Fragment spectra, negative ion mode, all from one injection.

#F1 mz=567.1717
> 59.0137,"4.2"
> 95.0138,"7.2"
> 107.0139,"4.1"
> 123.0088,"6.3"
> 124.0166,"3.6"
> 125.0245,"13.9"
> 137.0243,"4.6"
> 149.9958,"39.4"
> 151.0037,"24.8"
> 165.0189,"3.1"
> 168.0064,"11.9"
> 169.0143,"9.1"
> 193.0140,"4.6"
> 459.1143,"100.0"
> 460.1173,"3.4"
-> Likely formula C26H32O14 ([M-H]-, ion C26H31O14-). Estimated probability 0.99. CE 27.5.
Fragment ions: 459.1143 = C19H23O13- | 193.0140 = C9H5O5- | 169.0143 = C7H5O5- | 168.0064 = C7H4O5-• | 137.0243 = C7H5O3- | 125.0245 = C6H5O3- | 95.0138 = C5H3O2- | 59.0137 = C2H3O2-

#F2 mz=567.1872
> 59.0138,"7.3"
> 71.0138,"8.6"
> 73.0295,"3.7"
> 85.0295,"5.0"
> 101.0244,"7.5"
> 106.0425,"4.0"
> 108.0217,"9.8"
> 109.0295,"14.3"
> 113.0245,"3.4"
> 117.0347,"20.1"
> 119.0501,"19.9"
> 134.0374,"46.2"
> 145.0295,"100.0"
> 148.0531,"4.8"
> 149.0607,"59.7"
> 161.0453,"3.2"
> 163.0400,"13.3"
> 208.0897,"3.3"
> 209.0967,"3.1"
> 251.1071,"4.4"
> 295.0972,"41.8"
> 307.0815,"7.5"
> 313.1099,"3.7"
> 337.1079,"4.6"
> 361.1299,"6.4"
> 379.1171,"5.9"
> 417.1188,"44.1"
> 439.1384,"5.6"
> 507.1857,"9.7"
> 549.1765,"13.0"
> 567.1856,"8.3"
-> The ion is C30H31O11-. Estimated probability 0.94. CE 27.5.
Fragment ions: 567.1856 = C30H31O11- precursor | 549.1765 = C30H29O10- (loss of H2O) | 439.1384 = C24H23O8- | 417.1188 = C21H21O9- | 361.1299 = C19H21O7- | 337.1079 = C20H17O5- | 307.0815 = C15H15O7- | 295.0972 = C18H15O4- | 251.1071 = C17H15O2- | 163.0400 = C9H7O3- | 149.0607 = C9H9O2- | 145.0295 = C9H5O2- | 134.0374 = C8H6O2-• | 119.0501 = C8H7O- | 117.0347 = C8H5O- | 109.0295 = C6H5O2- | 101.0244 = C4H5O3- | 85.0295 = C4H5O2- | 71.0138 = C3H3O2- | 59.0138 = C2H3O2-

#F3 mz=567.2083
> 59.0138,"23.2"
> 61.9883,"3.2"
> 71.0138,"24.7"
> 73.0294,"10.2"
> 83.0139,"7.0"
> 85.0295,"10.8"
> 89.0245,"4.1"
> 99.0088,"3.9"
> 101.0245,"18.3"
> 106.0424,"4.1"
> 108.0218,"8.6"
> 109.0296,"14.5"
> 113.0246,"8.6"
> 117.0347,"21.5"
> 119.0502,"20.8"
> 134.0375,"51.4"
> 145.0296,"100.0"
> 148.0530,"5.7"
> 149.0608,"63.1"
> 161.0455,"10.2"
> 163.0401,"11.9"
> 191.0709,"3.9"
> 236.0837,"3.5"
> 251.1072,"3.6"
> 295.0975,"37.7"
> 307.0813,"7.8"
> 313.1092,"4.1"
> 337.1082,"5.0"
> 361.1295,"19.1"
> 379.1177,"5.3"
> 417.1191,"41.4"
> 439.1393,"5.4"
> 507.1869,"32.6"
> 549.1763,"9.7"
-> The ion is C27H35O13-. Estimated probability 0.98. CE 27.5.
Fragment ions: 507.1869 = C25H31O11- (loss of C2H4O2) | 439.1393 = C24H23O8- | 417.1191 = C21H21O9- | 361.1295 = C19H21O7- | 313.1092 = C18H17O5- | 307.0813 = C15H15O7- | 295.0975 = C18H15O4- | 163.0401 = C9H7O3- | 161.0455 = C6H9O5- | 149.0608 = C9H9O2- | 145.0296 = C9H5O2- | 134.0375 = C8H6O2-• | 119.0502 = C8H7O- | 117.0347 = C8H5O- | 113.0246 = C5H5O3- | 109.0296 = C6H5O2- | 101.0245 = C4H5O3- | 89.0245 = C3H5O3- | 85.0295 = C4H5O2- | 83.0139 = C4H3O2- | 73.0294 = C3H5O2- | 71.0138 = C3H3O2- | 59.0138 = C2H3O2-

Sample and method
Study organism: Bergenia purpurascens
MS platform: Q Exactive
Data set: Reference metabolome of Bergenia purpurascens, several tissues, redundant spectra removed
